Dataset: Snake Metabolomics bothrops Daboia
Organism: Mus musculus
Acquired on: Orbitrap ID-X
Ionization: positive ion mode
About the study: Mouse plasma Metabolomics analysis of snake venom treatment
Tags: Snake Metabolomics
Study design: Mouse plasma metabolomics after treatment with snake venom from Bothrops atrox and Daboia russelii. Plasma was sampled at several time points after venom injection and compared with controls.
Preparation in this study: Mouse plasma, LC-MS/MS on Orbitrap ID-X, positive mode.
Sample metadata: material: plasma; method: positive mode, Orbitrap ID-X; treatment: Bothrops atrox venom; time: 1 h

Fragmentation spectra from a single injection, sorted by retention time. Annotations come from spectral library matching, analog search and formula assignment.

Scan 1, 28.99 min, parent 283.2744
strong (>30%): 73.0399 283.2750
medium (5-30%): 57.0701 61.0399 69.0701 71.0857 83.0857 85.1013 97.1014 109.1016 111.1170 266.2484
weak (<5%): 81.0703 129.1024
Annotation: C17H35N2O+; most likely C17H34N2O as [M+H]+. No structure assigned. Estimated probability 0.84.
Annotated peaks: 57.0701 C4H9+; 69.0701 C5H9+; 71.0857 C5H11+; 73.0399 C2H5N2O+; 81.0703 C6H9+; 83.0857 C6H11+; 85.1013 C6H13+; 97.1014 C7H13+; 109.1016 C8H13+; 111.1170 C8H15+; 129.1024 C6H13N2O+; 266.2484 C17H32NO+ (NH3 lost); 283.2750 precursor
Structure candidates for C17H34N2O [M+H]+, most likely first: [(Z)-hexadec-7-enyl]urea, CCCCCCCCC=CCCCCCCNC(N)=O: 31%; not listed: 69%

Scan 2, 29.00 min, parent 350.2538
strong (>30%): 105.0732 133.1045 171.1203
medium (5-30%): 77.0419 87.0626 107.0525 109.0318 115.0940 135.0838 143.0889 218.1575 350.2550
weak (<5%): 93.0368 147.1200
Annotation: Unknown.

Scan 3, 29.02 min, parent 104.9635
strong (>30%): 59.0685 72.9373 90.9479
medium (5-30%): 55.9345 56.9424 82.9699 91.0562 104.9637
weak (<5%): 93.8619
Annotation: No confident match or formula.

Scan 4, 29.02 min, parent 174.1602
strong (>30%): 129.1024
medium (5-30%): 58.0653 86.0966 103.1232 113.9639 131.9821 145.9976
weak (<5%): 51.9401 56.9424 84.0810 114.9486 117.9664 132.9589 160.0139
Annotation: The ion is C8H20N3O+. Estimated probability 0.98.
Annotated peaks: 58.0653 C3H8N+; 84.0810 C5H10N+ (C3H10N2O lost); 86.0966 C5H12N+ (C3H8N2O lost); 103.1232 C5H15N2+ (C3H5NO lost); 129.1024 C6H13N2O+ (C2H7N lost)
Structure candidates for C8H19N3O [M+H]+, most likely first: 1-[3-(dimethylamino)propyl]-3-ethylurea, CCNC(=O)NCCCN(C)C: 30%; 3-[3-(dimethylamino)propyl]-1,1-dimethylurea, CN(C)CCCNC(=O)N(C)C: 3%; not listed: 67%

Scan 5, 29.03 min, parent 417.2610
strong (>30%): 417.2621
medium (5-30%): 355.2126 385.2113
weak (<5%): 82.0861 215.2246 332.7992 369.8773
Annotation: Unassigned.

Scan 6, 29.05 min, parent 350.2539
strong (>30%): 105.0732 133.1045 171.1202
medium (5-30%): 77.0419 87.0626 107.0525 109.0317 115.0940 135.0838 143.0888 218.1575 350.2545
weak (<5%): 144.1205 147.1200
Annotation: Unassigned.

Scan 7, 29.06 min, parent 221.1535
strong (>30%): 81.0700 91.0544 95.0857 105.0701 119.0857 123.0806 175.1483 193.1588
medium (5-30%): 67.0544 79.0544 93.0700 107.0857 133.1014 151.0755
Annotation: The ion is C14H21O2+. Estimated probability 1.00.
Annotated peaks: 67.0544 C5H7+; 79.0544 C6H7+; 81.0700 C6H9+; 91.0544 C7H7+; 93.0700 C7H9+; 95.0857 C7H11+; 105.0701 C8H9+; 107.0857 C8H11+; 119.0857 C9H11+; 123.0806 C8H11O+ (C6H10O lost); 133.1014 C10H13+ (C4H8O2 lost); 151.0755 C9H11O2+ (C5H10 lost); 175.1483 C13H19+ (CH2O2 lost); 193.1588 C13H21O+ (CO lost)

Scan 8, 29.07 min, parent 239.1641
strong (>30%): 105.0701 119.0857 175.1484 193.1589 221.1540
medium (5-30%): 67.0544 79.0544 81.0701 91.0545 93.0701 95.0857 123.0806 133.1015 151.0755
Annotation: [M+H]+ of 3,4-Dimethyl-5-pentyl-2-furanpropanoic acid (C14H22O3); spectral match. CCCCCc1oc(CCC(=O)O)c(C)c1C.
Annotated peaks: 67.0544 C5H7+; 79.0544 C6H7+; 81.0701 C6H9+; 91.0545 C7H7+; 93.0701 C7H9+; 95.0857 C7H11+; 105.0701 C8H9+; 119.0857 C9H11+; 123.0806 C8H11O+; 133.1015 C10H13+; 151.0755 C9H11O2+ (C5H12O lost); 175.1484 C13H19+ (CH2O2 + H2O lost); 193.1589 C13H21O+ (CH2O2 lost); 221.1540 C14H21O2+ (H2O lost)

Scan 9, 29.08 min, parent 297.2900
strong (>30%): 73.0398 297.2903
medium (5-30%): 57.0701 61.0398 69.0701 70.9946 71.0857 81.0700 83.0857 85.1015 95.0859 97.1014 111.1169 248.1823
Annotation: C18H37N2O+; most likely C18H36N2O as [M+H]+. No structure assigned. Estimated probability 0.95.
Annotated peaks: 57.0701 C4H9+; 69.0701 C5H9+; 71.0857 C5H11+; 73.0398 C2H5N2O+; 81.0700 C6H9+; 83.0857 C6H11+; 85.1015 C6H13+; 95.0859 C7H11+; 97.1014 C7H13+; 111.1169 C8H15+; 297.2903 precursor
Structure candidates for C18H36N2O [M+H]+, most likely first: [(Z)-heptadec-8-enyl]urea, CCCCCCCCC=CCCCCCCCNC(N)=O: 28%; not listed: 72%

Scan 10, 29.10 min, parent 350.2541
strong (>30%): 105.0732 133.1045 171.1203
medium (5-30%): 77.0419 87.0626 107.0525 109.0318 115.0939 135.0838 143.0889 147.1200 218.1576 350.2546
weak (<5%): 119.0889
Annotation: Unassigned.

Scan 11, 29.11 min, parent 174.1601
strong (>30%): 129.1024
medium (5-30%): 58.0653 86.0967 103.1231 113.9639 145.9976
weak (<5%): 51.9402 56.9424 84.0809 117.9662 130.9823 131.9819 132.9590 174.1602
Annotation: The ion is C8H20N3O+. Estimated probability 0.98.
Annotated peaks: 58.0653 C3H8N+; 84.0809 C5H10N+ (C3H10N2O lost); 86.0967 C5H12N+ (C3H8N2O lost); 103.1231 C5H15N2+ (C3H5NO lost); 129.1024 C6H13N2O+ (C2H7N lost); 174.1602 precursor
Structure candidates for C8H19N3O [M+H]+, most likely first: 1-[3-(dimethylamino)propyl]-3-ethylurea, CCNC(=O)NCCCN(C)C: 30%; 3-[3-(dimethylamino)propyl]-1,1-dimethylurea, CN(C)CCCNC(=O)N(C)C: 3%; not listed: 67%

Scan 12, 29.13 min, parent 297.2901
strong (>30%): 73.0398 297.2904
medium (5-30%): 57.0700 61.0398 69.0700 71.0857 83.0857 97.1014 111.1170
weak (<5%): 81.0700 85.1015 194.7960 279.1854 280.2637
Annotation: C18H37N2O+; most likely C18H36N2O as [M+H]+. No structure assigned. Estimated probability 0.97.
Annotated peaks: 57.0700 C4H9+; 69.0700 C5H9+; 71.0857 C5H11+; 73.0398 C2H5N2O+; 83.0857 C6H11+; 85.1015 C6H13+; 97.1014 C7H13+; 111.1170 C8H15+; 280.2637 C18H34NO+ (NH3 lost); 297.2904 precursor
Structure candidates for C18H36N2O [M+H]+, most likely first: [(Z)-heptadec-8-enyl]urea, CCCCCCCCC=CCCCCCCCNC(N)=O: 28%; not listed: 72%
